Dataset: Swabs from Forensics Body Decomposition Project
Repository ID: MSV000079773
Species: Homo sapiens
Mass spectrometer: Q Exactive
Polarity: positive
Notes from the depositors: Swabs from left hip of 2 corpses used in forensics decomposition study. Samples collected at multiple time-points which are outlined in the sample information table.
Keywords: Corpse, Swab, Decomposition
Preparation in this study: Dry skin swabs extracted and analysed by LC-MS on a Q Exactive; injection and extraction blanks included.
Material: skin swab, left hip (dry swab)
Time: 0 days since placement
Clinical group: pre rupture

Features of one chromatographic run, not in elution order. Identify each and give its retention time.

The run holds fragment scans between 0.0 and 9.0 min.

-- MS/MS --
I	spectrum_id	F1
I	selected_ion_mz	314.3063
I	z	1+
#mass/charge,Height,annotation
314.305,100,precursor
272.150,1,
269.303,10,
268.300,37,C18H38N+
198.221,2,C13H28N+
186.221,2,C12H28N+
184.206,4,C12H26N+
139.087,2,
128.143,2,C8H18N+
124.087,1,
122.060,1,
90.977,1,
83.086,1,C6H11+
80.948,1,
Interpretation: Ion C19H40NO2+, likely [M+H]+ of C19H39NO2; structure open. Likely class: Carboxylic acids and derivatives. Confidence 0.97. It comes off at 7.70 min.

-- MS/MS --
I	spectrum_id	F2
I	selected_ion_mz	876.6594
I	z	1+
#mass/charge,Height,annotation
313.309,4,C20H41O2+
297.279,5,C19H37O2+
237.075,4,C12H13O5+
193.049,4,C10H9O4+
177.112,20,
133.086,55,
131.070,5,C6H11O3+
117.091,12,C6H13O2+
111.117,4,C8H15+
97.102,6,C7H13+
89.060,100,C4H9O2+
87.045,17,C4H7O2+
85.102,17,C6H13+
83.086,5,C6H11+
Interpretation: Ion C44H94NO15+, likely [M+NH4]+ of C44H90O15; structure open. Likely class: Organooxygen compounds. Confidence 0.96. It comes off at 5.88 min.
Structure candidates for C44H90O15 [M+NH4]+, most likely first: 0.43 CCCCCCCCCCCCCCCCOCCOCCOCCOCCOCCOCCOCCOCCOCCOCCOCCOCCOCCOCCO; 0.57 other

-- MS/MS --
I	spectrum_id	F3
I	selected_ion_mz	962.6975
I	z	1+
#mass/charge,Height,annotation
312.297,22,
311.294,100,C20H39O2+
177.112,4,
133.086,15,
89.060,22,C4H9O2+
87.045,4,
Interpretation: Ion C48H100NO17+, likely [M+NH4]+ of C48H96O17; structure open. Confidence 0.93. It comes off at 5.92 min.
Structure candidates for C48H96O17 [M+NH4]+, most likely first: 0.20 CCCCCCCCCCCCCCCCCC(=O)OCCOCCOCCOCCOCCOCCOCCOCCOCCOCCOCCOCCOCCOCCOCCO (in silico); 0.80 other

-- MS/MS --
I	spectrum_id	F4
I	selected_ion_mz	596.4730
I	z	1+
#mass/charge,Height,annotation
298.282,24,
297.278,100,C19H37O2+
177.112,3,
133.086,9,
89.060,14,
Interpretation: Ion C31H66NO9+, likely [M+NH4]+ of C31H62O9; structure open. Likely class: Fatty Acyls. Confidence 0.91. It comes off at 5.85 min.
Structure candidates for C31H62O9 [M+NH4]+, most likely first: 0.20 CCCCCCCCCCCCCCCCC(=O)OCCOCCOCCOCCOCCOCCOCCO (in silico); 0.80 other

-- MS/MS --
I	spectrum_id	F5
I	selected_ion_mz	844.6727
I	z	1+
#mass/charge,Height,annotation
311.294,16,C20H39O2+
285.279,5,C18H37O2+
283.263,19,C18H35O2+
257.247,19,C16H33O2+
177.112,11,
133.086,13,
131.107,14,C7H15O2+
117.091,16,C6H13O2+
111.117,5,C8H15+
97.102,8,C7H13+
89.060,100,
87.045,13,C4H7O2+
85.102,34,C6H13+
83.086,5,C6H11+
Interpretation: Ion C44H94NO13+, likely [M+NH4]+ of C44H90O13; structure open. Likely class: Organooxygen compounds. Confidence 0.97. It comes off at 6.16 min.

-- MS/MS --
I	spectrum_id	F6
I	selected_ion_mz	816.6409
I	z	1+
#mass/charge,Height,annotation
341.332,24,
340.329,91,
339.325,79,C22H43O2+
177.112,19,
134.089,5,
133.086,58,
131.070,5,C6H11O3+
117.091,11,C6H13O2+
97.102,7,C7H13+
90.063,6,
89.060,100,C4H9O2+
87.045,14,C4H7O2+
85.102,14,C6H13+
83.086,5,C6H11+
Interpretation: Ion C42H90NO13+, likely [M+NH4]+ of C42H86O13; structure open. Confidence 0.92. It comes off at 6.19 min.
Structure candidates for C42H86O13 [M+NH4]+, most likely first: 0.19 CCCCCCCCCCCCCCCCCCOCCOCCOCCOCCOCCOCCOCCOCCOCCOCCOCCOCCO; 0.81 other

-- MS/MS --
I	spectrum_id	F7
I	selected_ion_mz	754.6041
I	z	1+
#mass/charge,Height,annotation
369.363,2,
368.360,29,
367.357,100,C24H47O2+
177.112,3,
133.086,9,
89.060,14,
Interpretation: Ion C40H84NO11+, likely [M+NH4]+ of C40H80O11; structure open. Confidence 0.96. It comes off at 6.64 min.
Structure candidates for C40H80O11 [M+NH4]+, most likely first: 0.20 CCCCCCCCCCCCCCCCCCCCCC(=O)OCCOCCOCCOCCOCCOCCOCCOCCOCCO (in silico); 0.80 other

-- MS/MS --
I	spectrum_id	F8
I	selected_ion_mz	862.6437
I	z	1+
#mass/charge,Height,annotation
299.294,4,C19H39O2+
221.138,4,C10H21O5+
177.112,18,
134.089,4,
133.086,53,
131.070,4,C6H11O3+
117.091,11,C6H13O2+
111.117,3,
97.102,6,C7H13+
90.063,4,
89.060,100,C4H9O2+
87.045,14,C4H7O2+
85.102,15,C6H13+
83.086,3,
Interpretation: Ion C43H92NO15+, likely [M+NH4]+ of C43H88O15; structure open. Likely class: Organooxygen compounds. Confidence 0.96. It comes off at 5.76 min.
Structure candidates for C43H88O15 [M+NH4]+, most likely first: 0.30 CCCCCCCCCCCCCCCOCCOCCOCCOCCOCCOCCOCCOCCOCCOCCOCCOCCOCCOCCO; 0.70 other

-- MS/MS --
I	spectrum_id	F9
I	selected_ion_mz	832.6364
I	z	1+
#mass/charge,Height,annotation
313.307,6,
312.297,14,
311.294,14,C20H39O2+
177.112,19,
134.089,4,
133.086,56,
131.070,5,C6H11O3+
117.091,12,C6H13O2+
97.102,7,C7H13+
90.063,4,
89.060,100,C4H9O2+
87.045,15,C4H7O2+
85.102,17,C6H13+
83.086,5,C6H11+
Interpretation: Ion C42H90NO14+, likely [M+NH4]+ of C42H86O14; structure open. Likely class: Organooxygen compounds. Confidence 0.95. It comes off at 5.90 min.
Structure candidates for C42H86O14 [M+NH4]+, most likely first: 0.30 CCCCCCCCCCCCCCCCOCCOCCOCCOCCOCCOCCOCCOCCOCCOCCOCCOCCOCCO; 0.70 other

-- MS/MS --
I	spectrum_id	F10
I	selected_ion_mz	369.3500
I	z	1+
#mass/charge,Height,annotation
369.351,100,precursor
189.166,14,
175.148,24,C13H19+
161.132,51,C12H17+
149.132,18,C11H17+
147.117,55,C11H15+
135.117,36,C10H15+
133.101,15,
123.117,16,C9H15+
121.103,13,
109.101,35,C8H13+
95.086,32,C7H11+
83.087,18,
81.070,31,C6H9+
Interpretation: Ion formula C27H45+; adduct and structure open. Likely class: Steroids and steroid derivatives. Confidence 1.00. It comes off at 7.37 min.

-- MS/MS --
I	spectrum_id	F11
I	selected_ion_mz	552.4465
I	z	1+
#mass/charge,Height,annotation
537.435,2,
298.282,25,
297.278,100,C19H37O2+
284.266,7,
283.263,27,C18H35O2+
177.112,3,
133.086,12,
89.060,20,
87.045,2,
85.102,3,
Interpretation: Ion C29H62NO8+, likely [M+NH4]+ of C29H58O8; structure open. Confidence 0.99. It comes off at 5.89 min.
Structure candidates for C29H58O8 [M+NH4]+, most likely first: 0.12 CCCCCCCCCCCCCCCCC(=O)OCCOCCOCCOCCOCCOCCO (in silico); 0.88 other

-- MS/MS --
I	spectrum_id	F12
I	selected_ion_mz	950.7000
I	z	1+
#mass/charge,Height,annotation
298.282,11,
297.278,13,C19H37O2+
284.266,11,
283.263,50,C18H35O2+
237.080,5,
193.049,38,C10H9O4+
177.112,16,
149.025,6,
133.086,52,
117.091,12,C6H13O2+
97.102,6,C7H13+
89.060,100,C4H9O2+
87.045,16,
85.102,18,C6H13+
Interpretation: Ion C47H100NO17+, likely [M+NH4]+ of C47H96O17; structure open. Likely class: Organooxygen compounds. Confidence 0.92. It comes off at 5.78 min.
Structure candidates for C47H96O17 [M+NH4]+, most likely first: 0.29 CCCCCCCCCCCCCCCOCCOCCOCCOCCOCCOCCOCCOCCOCCOCCOCCOCCOCCOCCOCCOCCO; 0.71 other

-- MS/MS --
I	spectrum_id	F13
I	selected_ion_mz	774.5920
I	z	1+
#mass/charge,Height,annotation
299.294,4,C19H39O2+
221.138,4,
177.112,19,
134.089,4,
133.086,55,
131.070,4,C6H11O3+
117.091,10,C6H13O2+
111.117,3,
97.102,6,C7H13+
90.064,4,
89.060,100,C4H9O2+
87.045,11,C4H7O2+
85.102,17,C6H13+
83.086,4,
Interpretation: Ion C39H84NO13+, likely [M+NH4]+ of C39H80O13; structure open. Confidence 0.99. It comes off at 5.78 min.
Structure candidates for C39H80O13 [M+NH4]+, most likely first: 0.49 CCCCCCCCCCCCCCCOCCOCCOCCOCCOCCOCCOCCOCCOCCOCCOCCOCCO; 0.51 other

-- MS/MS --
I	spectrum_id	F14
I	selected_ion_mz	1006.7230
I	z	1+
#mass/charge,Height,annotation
312.297,23,
311.294,100,C20H39O2+
177.112,4,
133.086,14,
89.060,24,C4H9O2+
87.045,5,C4H7O2+
Interpretation: Ion C50H104NO18+, likely [M+NH4]+ of C50H100O18; structure open. Confidence 0.93. It comes off at 5.92 min.
Structure candidates for C50H100O18 [M+NH4]+, most likely first: 0.21 CCCCCCCCCCCCCCCCCC(=O)OCCOCCOCCOCCOCCOCCOCCOCCOCCOCCOCCOCCOCCOCCOCCOCCO (in silico); 0.79 other

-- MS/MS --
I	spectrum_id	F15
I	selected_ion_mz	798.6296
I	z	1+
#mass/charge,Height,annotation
369.363,2,
368.360,29,
367.357,100,C24H47O2+
177.112,3,
133.086,11,
89.060,17,
Interpretation: Ion C42H88NO12+, likely [M+NH4]+ of C42H84O12; structure open. Likely class: Fatty Acyls. Confidence 0.95. It comes off at 6.62 min.
Structure candidates for C42H84O12 [M+NH4]+, most likely first: 0.20 CCCCCCCCCCCCCCCCCCCCCC(=O)OCCOCCOCCOCCOCCOCCOCCOCCOCCOCCO (in silico); 0.80 other

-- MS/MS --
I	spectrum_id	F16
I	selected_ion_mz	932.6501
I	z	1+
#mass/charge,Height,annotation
312.297,23,
311.294,100,C20H39O2+
283.263,4,
177.112,3,
147.065,3,
133.086,10,
131.070,3,
103.039,24,C4H7O3+
89.060,14,C4H9O2+
87.045,11,C4H7O2+
Interpretation: Ion C46H94NO17+, likely [M+NH4]+ of C46H90O17; structure open. Likely class: Carboxylic acids and derivatives. Confidence 0.97. It comes off at 5.90 min.
Structure candidates for C46H90O17 [M+NH4]+, most likely first: 0.19 CCCCCCCCCCCCCCCCCC(=O)OCCOCCOCCOCCOCCOCCOCCOCCOCCOCCOCCOCCOCCOCC(=O)O (in silico); 0.81 other

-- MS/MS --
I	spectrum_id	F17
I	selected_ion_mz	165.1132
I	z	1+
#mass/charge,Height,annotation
165.113,58,precursor
149.091,7,
148.087,74,C8H10N3+
142.967,4,
133.975,8,
125.082,5,C5H9N4+
125.071,7,
124.087,100,C6H10N3+
116.972,9,
115.964,26,
107.061,53,C6H7N2+
84.960,7,
84.045,4,
83.061,23,C4H7N2+
Interpretation: Ion formula C8H13N4+; adduct and structure open. Confidence 1.00. It comes off at 7.73 min.

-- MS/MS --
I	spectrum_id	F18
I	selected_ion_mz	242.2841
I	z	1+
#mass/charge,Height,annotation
242.284,100,precursor
238.879,1,
233.904,1,
202.112,1,
201.241,1,
200.237,2,C13H30N+
198.221,8,C13H28N+
187.228,1,
186.221,6,C12H28N+
178.960,1,
158.190,4,C10H24N+
128.143,1,C8H18N+
105.034,1,
102.128,1,C6H16N+
Interpretation: Ion formula C16H36N+; adduct and structure open. Likely class: Organonitrogen compounds. Confidence 0.99. It comes off at 6.88 min.

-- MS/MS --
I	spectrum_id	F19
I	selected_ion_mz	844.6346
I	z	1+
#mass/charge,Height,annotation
844.634,3,precursor
326.313,25,
325.310,100,C21H41O2+
312.297,8,
311.294,38,C20H39O2+
283.263,5,C18H35O2+
177.112,5,
147.102,2,
133.086,15,
103.076,7,C5H11O2+
89.060,23,C4H9O2+
87.045,4,C4H7O2+
Interpretation: Ion C43H90NO14+, likely [M+NH4]+ of C43H86O14; structure open. Confidence 0.94. It comes off at 6.08 min.

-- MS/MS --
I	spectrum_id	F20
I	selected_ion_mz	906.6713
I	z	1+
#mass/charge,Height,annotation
299.294,4,C19H39O2+
283.263,8,C18H35O2+
221.138,4,
193.049,7,C10H9O4+
177.112,18,
133.086,56,
131.070,5,C6H11O3+
117.091,13,C6H13O2+
97.102,6,C7H13+
90.063,4,
89.060,100,C4H9O2+
87.045,17,C4H7O2+
85.102,17,C6H13+
83.086,5,C6H11+
Interpretation: Ion C45H96NO16+, likely [M+NH4]+ of C45H92O16; structure open. Confidence 0.93. It comes off at 5.77 min.
Structure candidates for C45H92O16 [M+NH4]+, most likely first: 0.22 CCCCCCCCCCCCCCCOCCOCCOCCOCCOCCOCCOCCOCCOCCOCCOCCOCCOCCOCCOCCO; 0.78 other

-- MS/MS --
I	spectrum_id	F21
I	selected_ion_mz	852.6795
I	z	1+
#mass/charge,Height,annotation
852.692,7,
312.298,4,
311.294,20,C20H39O2+
284.266,20,
283.263,100,C18H35O2+
256.235,17,
255.232,89,C16H31O2+
228.204,16,
227.200,100,C14H27O2+
200.238,8,C13H30N+
199.169,23,C12H23O2+
133.086,3,
95.086,5,C7H11+
89.060,5,
Interpretation: Ion C46H94NO12+, likely [M+NH4]+ of C46H90O12; structure open. Likely class: Glycerolipids. Confidence 0.94. It comes off at 7.29 min.
Structure candidates for C46H90O12 [M+NH4]+, most likely first: 0.48 CCCCCCCCCCCCCCCC(=O)OCCOCCOCCOCCOCCOCCOCCOCCOCCOC(=O)CCCCCCCCCCC; 0.06 CCCCCCCCCCCCCC(=O)OCCOCCOCCOCCOCCOCCOCCOCCOCCOC(=O)CCCCCCCCCCCCC (in silico); 0.46 other

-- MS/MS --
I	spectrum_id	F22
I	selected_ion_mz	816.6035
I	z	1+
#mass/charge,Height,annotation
298.282,21,
297.279,100,C19H37O2+
283.263,8,C18H35O2+
177.112,4,
133.086,15,
89.060,24,C4H9O2+
87.045,5,C4H7O2+
Interpretation: Ion C41H86NO14+, likely [M+NH4]+ of C41H82O14; structure open. Confidence 0.90. It comes off at 5.85 min.
Structure candidates for C41H82O14 [M+NH4]+, most likely first: 0.19 CCCCCCCCCCCCCCCCC(=O)OCCOCCOCCOCCOCCOCCOCCOCCOCCOCCOCCOCCO (in silico); 0.81 other
